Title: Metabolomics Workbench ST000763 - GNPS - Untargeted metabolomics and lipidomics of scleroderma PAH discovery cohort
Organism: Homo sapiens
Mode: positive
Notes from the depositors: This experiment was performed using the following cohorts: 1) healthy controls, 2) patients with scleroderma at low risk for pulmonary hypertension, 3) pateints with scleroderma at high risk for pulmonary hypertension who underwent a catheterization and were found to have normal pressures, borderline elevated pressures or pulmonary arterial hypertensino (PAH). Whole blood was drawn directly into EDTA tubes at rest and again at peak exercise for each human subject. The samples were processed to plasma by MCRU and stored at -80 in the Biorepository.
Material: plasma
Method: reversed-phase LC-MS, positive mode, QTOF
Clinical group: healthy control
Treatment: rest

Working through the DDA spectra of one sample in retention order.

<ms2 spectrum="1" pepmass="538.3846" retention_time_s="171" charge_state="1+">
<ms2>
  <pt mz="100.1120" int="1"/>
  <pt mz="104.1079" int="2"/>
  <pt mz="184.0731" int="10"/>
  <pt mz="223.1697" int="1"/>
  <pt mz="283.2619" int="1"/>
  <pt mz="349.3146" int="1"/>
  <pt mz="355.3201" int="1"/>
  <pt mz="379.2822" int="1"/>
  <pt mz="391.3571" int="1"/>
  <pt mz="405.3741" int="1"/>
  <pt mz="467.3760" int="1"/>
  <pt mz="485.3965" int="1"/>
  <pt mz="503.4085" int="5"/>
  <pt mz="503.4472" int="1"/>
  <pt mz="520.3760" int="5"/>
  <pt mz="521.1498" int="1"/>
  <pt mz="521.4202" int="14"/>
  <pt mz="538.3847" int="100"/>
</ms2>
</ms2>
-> Level 3: LPC 19:0 | C27H56NO7P | [M+H]+.
Peak assignments: 100.1120 = C6H14N+; 104.1079 = C5H14NO+; 184.0731 = C5H15NO4P+; 223.1697 = C14H23O2+; 283.2619 = C18H35O2+; 355.3201 = C22H43O3+; 391.3571 = C26H47O2+; 520.3760 = C27H55NO6P+ (H2O lost); 538.3847 = precursor

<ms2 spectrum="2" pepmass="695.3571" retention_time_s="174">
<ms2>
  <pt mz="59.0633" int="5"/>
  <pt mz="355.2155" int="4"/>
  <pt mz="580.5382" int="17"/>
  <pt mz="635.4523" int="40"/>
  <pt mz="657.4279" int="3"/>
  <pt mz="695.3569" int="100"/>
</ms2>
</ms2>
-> Unknown.

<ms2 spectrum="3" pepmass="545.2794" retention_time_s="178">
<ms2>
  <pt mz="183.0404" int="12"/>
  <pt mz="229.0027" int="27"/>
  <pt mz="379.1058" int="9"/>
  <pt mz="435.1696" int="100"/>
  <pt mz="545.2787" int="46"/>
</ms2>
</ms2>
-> No annotation.

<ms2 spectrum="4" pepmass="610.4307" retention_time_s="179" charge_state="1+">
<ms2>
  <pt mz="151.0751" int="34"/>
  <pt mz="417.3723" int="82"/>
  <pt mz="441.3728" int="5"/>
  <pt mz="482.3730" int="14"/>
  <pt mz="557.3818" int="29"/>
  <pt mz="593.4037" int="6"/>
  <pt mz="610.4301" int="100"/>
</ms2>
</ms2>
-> Ion C34H60NO8+, likely [M+NH4]+ of C34H56O8; structure open. Estimated probability 1.00.
Possible structures for C34H56O8 [M+NH4]+ (probability): Cc1c(OC2OC(C(=O)O)C(O)C(O)C2O)cc2c(c1C)OC(C)(CCCC(C)CCCC(C)CCCC(C)C)CC2 (in silico) (0.19); not listed (0.81)
Peak assignments: 151.0751 = C9H11O2+; 417.3723 = C28H49O2+; 441.3728 = C30H49O2+; 482.3730 = C32H50O3+•; 557.3818 = C34H53O6+ (2 H2O + NH3 lost); 593.4037 = C34H57O8+ (NH3 lost); 610.4301 = precursor

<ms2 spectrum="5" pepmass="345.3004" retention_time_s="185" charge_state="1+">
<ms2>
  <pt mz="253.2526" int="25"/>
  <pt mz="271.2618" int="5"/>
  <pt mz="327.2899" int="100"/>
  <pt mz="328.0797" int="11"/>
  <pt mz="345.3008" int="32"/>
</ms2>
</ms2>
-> Ion formula C20H41O4+; adduct and structure open. Estimated probability 1.00.
Peak assignments: 253.2526 = C17H33O+ (C3H8O3 lost); 271.2618 = C17H35O2+ (C3H6O2 lost); 327.2899 = C20H39O3+ (H2O lost); 345.3008 = precursor

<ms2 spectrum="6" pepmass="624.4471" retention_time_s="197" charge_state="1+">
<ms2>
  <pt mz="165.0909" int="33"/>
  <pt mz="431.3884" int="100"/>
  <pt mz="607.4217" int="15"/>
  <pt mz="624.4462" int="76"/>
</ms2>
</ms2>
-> Ion C35H62NO8+, likely [M+NH4]+ of C35H58O8; structure open. Estimated probability 1.00.
Possible structures for C35H58O8 [M+NH4]+ (probability): Cc1c(C)c2c(c(C)c1OC1OC(C(=O)O)C(O)C(O)C1O)CCC(C)(CCCC(C)CCCC(C)CCCC(C)C)O2 (in silico) (0.23); not listed (0.77)
Peak assignments: 165.0909 = C10H13O2+; 431.3884 = C29H51O2+; 607.4217 = C35H59O8+ (NH3 lost); 624.4462 = precursor

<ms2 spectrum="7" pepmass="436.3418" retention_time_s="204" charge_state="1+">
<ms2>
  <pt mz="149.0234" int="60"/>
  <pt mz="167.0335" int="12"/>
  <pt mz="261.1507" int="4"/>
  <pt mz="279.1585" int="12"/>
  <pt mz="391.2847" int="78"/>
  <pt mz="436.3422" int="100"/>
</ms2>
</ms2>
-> Ion C26H46NO4+, likely [M+NH4]+ of C26H42O4; structure open. Estimated probability 0.94.
Peak assignments: 149.0234 = C8H5O3+; 167.0335 = C8H7O4+; 279.1585 = C16H23O4+; 391.2847 = C24H39O4+ (C2H7N lost); 436.3422 = precursor

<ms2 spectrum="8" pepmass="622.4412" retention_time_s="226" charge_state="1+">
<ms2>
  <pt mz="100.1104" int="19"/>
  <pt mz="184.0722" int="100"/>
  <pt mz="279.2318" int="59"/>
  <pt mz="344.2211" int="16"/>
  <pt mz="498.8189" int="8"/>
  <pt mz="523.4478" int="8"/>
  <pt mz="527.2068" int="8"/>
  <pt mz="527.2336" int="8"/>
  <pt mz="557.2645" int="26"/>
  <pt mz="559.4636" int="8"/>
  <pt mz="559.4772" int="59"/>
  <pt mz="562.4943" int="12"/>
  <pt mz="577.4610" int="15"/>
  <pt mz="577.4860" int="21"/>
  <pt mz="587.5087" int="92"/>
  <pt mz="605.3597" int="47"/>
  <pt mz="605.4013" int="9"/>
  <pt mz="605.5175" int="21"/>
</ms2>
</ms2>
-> Level 3: PC 24:0 | C32H64NO8P | [M+H]+.
Peak assignments: 184.0722 = C9H12O4+•; 279.2318 = C18H31O2+; 344.2211 = C14H35NO6P+; 523.4478 = C29H64O5P+ (C3HNO3 lost)

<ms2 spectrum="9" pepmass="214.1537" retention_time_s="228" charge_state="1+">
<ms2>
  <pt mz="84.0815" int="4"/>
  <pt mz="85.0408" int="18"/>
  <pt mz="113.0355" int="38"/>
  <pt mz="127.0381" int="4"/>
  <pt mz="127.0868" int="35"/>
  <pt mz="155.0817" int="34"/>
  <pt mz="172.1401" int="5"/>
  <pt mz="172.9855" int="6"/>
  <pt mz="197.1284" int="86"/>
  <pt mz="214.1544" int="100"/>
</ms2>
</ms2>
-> Best ion formula, uncertain: C10H20N3O2+. Estimated probability 0.74.
Peak assignments: 84.0815 = C5H10N+; 85.0408 = C3H5N2O+; 113.0355 = C4H5N2O2+; 127.0868 = C6H11N2O+ (C4H9NO lost); 155.0817 = C7H11N2O2+ (C3H9N lost); 197.1284 = C10H17N2O2+ (NH3 lost); 214.1544 = precursor

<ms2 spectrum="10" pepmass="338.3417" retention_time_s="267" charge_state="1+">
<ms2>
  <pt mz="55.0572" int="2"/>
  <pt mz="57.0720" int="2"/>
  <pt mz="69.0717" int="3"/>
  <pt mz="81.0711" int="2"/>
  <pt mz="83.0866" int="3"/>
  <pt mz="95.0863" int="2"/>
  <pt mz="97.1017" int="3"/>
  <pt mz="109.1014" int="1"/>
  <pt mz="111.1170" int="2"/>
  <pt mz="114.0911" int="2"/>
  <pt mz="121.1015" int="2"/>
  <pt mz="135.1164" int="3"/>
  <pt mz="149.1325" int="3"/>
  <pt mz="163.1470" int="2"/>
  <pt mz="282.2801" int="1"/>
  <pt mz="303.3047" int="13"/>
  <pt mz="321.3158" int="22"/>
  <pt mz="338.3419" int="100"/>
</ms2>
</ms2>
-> Ion formula C22H44NO+; adduct and structure open. Likely class: Fatty Acyls. Estimated probability 1.00.
Peak assignments: 83.0866 = C6H11+; 95.0863 = C7H11+; 97.1017 = C7H13+; 109.1014 = C8H13+; 111.1170 = C8H15+; 114.0911 = C6H12NO+; 121.1015 = C9H13+; 135.1164 = C10H15+; 149.1325 = C11H17+; 282.2801 = C18H36NO+ (C4H8 lost); 303.3047 = C22H39+ (H2O + NH3 lost); 321.3158 = C22H41O+ (NH3 lost); 338.3419 = precursor

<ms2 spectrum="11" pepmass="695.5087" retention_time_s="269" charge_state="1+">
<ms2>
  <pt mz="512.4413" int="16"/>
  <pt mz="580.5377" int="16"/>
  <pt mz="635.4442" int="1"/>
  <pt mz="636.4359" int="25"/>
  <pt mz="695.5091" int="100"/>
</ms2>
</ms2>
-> Lipid SM 32:2;O2 (C37H73N2O6P, [M+Na]+); chains and positions are not fixed. Estimated probability 0.96.
Peak assignments: 635.4442 = C35H65NaO6P+ (C2H8N2 lost); 636.4359 = C34H64NNaO6P+ (C3H9N lost); 695.5091 = precursor

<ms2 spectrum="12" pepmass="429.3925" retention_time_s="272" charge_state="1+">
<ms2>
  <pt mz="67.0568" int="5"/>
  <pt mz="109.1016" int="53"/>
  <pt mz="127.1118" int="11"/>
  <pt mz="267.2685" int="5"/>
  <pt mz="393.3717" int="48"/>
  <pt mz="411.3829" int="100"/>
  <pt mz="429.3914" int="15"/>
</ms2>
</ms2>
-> Ion C26H53O4+, likely [M+H]+ of C26H52O4; structure open. Estimated probability 1.00.
Peak assignments: 109.1016 = C8H13+; 127.1118 = C8H15O+; 267.2685 = C18H35O+; 393.3717 = C26H49O2+ (2 H2O lost); 411.3829 = C26H51O3+ (H2O lost); 429.3914 = precursor

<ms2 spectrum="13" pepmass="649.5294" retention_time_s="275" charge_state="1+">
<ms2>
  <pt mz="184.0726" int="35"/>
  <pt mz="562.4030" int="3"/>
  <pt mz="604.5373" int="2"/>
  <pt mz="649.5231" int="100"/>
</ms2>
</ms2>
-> sphingomyelin; SM 30:0;O2; C35H73N2O6P; [M+H]+.
Peak assignments: 184.0726 = C5H15NO4P+; 649.5231 = precursor

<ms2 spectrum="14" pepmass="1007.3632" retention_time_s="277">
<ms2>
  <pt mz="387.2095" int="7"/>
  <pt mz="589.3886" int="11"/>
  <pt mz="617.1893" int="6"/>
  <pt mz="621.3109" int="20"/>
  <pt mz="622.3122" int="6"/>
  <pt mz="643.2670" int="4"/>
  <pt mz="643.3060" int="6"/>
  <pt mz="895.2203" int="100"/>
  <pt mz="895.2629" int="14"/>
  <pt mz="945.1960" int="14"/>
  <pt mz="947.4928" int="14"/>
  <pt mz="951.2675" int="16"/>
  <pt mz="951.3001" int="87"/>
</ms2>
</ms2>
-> No annotation.

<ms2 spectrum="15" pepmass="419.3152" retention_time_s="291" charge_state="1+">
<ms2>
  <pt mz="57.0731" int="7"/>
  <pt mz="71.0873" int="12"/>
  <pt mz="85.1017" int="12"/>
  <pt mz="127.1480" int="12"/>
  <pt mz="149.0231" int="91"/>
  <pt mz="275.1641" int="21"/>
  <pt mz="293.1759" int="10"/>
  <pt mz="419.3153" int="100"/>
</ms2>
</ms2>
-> Ion formula C26H43O4+; adduct and structure open. Estimated probability 0.99.
Peak assignments: 85.1017 = C6H13+; 127.1480 = C9H19+; 149.0231 = C8H5O3+; 275.1641 = C17H23O3+; 293.1759 = C17H25O4+; 419.3153 = precursor

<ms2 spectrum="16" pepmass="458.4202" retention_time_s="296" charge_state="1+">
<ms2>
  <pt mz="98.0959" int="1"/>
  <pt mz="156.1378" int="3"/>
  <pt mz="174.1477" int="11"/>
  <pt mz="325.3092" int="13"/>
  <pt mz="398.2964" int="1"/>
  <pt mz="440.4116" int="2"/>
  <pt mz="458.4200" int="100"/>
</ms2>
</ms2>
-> Ion C27H56NO4+, likely [M+H]+ of C27H55NO4; structure open. Estimated probability 0.94.
Possible structures for C27H55NO4 [M+H]+ (probability): CCCCCCCCCCCCCCCCCC(=O)OC(C)CN(CC(C)O)CC(C)O (in silico) (0.10); not listed (0.90)
Peak assignments: 98.0959 = C6H12N+; 156.1378 = C9H18NO+; 325.3092 = C21H41O2+; 440.4116 = C27H54NO3+ (H2O lost); 458.4200 = precursor

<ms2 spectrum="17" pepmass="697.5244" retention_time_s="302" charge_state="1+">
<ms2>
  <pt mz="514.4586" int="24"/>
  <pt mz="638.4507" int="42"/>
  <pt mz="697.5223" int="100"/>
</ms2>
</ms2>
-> Lipid SM 32:1;O2 (C37H75N2O6P, [M+Na]+); chains and positions are not fixed. Estimated probability 0.96.
Peak assignments: 514.4586 = C32H61NNaO2+; 638.4507 = C34H66NNaO6P+ (C3H9N lost); 697.5223 = precursor

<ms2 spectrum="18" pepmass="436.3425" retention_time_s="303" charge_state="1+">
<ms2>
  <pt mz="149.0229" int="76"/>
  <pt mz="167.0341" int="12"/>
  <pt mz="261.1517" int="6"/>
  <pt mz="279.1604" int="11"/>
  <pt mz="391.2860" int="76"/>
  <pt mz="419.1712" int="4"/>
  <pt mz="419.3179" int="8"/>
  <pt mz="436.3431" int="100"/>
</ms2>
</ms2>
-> Ion C26H46NO4+, likely [M+NH4]+ of C26H42O4; structure open. Estimated probability 0.94.
Peak assignments: 149.0229 = C8H5O3+; 167.0341 = C8H7O4+; 279.1604 = C16H23O4+; 391.2860 = C24H39O4+ (C2H7N lost); 419.3179 = C26H43O4+ (NH3 lost); 436.3431 = precursor

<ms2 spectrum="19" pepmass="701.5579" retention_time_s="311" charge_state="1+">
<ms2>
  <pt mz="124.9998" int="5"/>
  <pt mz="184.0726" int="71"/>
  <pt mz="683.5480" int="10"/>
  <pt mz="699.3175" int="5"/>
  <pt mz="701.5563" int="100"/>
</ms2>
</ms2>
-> [M+H]+ of SM 34:2;O2, C39H77N2O6P (rule-based lipid annotation).
Peak assignments: 124.9998 = C2H6O4P+; 184.0726 = C5H15NO4P+; 683.5480 = C39H76N2O5P+ (H2O lost); 701.5563 = precursor

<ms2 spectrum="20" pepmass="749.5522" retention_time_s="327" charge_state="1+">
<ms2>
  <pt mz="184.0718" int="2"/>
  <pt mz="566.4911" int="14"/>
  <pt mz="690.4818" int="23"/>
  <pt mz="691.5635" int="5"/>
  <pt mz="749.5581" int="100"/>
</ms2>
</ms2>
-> Ion C41H79N2NaO6P+, likely [M+Na]+ of C41H79N2O6P; structure open. Likely class: Sphingolipids. Estimated probability 0.99.
Peak assignments: 690.4818 = C38H70NNaO6P+ (C3H9N lost); 749.5581 = precursor

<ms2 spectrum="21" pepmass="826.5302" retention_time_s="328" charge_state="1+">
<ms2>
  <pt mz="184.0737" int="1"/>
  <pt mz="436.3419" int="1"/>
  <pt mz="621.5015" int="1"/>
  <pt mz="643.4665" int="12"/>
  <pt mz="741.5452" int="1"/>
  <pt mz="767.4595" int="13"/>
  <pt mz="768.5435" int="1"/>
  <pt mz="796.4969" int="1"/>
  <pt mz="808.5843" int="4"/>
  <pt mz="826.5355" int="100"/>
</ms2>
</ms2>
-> Ion C46H78NNaO8P+, likely [M+Na]+ of C46H78NO8P; structure open. Estimated probability 0.98.
Peak assignments: 767.4595 = C43H69NaO8P+ (C3H9N lost); 826.5355 = precursor

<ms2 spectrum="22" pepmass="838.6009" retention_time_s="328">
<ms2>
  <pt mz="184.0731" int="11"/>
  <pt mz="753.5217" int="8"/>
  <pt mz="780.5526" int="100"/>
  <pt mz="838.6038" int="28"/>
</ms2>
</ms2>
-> No annotation.

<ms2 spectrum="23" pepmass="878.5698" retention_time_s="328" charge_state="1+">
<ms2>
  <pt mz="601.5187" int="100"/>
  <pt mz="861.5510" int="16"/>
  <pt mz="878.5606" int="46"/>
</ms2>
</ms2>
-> Ion C45H85NO13P+, likely [M+NH4]+ of C45H81O13P; structure open. Estimated probability 0.95.
Peak assignments: 601.5187 = C39H69O4+; 861.5510 = C45H82O13P+ (NH3 lost)

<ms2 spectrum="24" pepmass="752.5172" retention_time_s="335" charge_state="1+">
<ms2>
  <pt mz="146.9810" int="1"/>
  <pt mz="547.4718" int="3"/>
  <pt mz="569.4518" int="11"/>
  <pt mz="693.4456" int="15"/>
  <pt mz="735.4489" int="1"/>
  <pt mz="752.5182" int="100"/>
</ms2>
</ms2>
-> Ion C40H76NNaO8P+, likely [M+Na]+ of C40H76NO8P; structure open. Estimated probability 0.98.
Peak assignments: 146.9810 = C2H5NaO4P+; 693.4456 = C37H67NaO8P+ (C3H9N lost); 752.5182 = precursor

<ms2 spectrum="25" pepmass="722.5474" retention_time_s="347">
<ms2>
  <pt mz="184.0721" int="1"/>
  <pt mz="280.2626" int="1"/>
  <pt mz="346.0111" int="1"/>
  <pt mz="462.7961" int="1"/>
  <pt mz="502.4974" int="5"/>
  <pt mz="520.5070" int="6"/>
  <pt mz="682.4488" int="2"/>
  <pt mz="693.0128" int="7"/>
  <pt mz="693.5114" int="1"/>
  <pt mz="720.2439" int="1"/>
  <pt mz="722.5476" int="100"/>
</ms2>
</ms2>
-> Unknown.

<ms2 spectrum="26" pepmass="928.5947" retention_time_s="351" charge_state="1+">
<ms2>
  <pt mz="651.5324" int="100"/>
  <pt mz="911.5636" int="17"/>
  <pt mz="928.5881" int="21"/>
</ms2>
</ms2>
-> Fragments are those of a phosphatidylinositol. Mass fits PI 40:6, C49H83O13P, as [M+NH4]+.
Peak assignments: 911.5636 = C49H84O13P+ (NH3 lost); 928.5881 = precursor

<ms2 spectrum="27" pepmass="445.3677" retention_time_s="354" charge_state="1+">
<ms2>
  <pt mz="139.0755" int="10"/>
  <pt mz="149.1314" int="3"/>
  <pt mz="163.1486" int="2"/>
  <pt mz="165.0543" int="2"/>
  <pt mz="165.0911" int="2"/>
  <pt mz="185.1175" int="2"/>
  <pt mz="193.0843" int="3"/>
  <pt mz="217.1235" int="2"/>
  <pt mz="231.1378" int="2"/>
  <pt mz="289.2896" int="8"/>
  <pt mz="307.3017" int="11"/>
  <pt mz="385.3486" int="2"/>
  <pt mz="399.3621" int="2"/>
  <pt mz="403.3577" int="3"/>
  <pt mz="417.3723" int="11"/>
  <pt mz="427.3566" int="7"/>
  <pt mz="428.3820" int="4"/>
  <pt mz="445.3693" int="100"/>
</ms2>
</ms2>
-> Ion formula C29H49O3+; adduct and structure open. Estimated probability 0.98.
Peak assignments: 139.0755 = C8H11O2+; 163.1486 = C12H19+; 165.0543 = C9H9O3+; 165.0911 = C10H13O2+; 185.1175 = C10H17O3+; 217.1235 = C14H17O2+; 231.1378 = C15H19O2+; 289.2896 = C21H37+; 307.3017 = C21H39O+; 385.3486 = C27H45O+ (C2H4O2 lost); 399.3621 = C28H47O+ (CH2O2 lost); 403.3577 = C27H47O2+ (C2H2O lost); 417.3723 = C28H49O2+ (CO lost); 427.3566 = C29H47O2+ (H2O lost); 445.3693 = precursor

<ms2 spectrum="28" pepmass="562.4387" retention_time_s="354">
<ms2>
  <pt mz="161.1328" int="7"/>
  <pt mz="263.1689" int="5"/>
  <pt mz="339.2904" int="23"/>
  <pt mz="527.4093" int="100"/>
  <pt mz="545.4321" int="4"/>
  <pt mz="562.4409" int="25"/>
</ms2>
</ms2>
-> Unknown.

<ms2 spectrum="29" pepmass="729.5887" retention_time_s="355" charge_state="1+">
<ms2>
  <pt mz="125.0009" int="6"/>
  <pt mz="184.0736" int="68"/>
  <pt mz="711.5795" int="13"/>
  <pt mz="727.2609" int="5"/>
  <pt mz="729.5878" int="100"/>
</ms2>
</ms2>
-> Fragments are those of a sphingomyelin. Mass fits SM 36:2;O2, C41H81N2O6P, as [M+H]+.
Peak assignments: 125.0009 = C2H6O4P+; 184.0736 = C5H15NO4P+; 711.5795 = C41H80N2O5P+ (H2O lost); 729.5878 = precursor
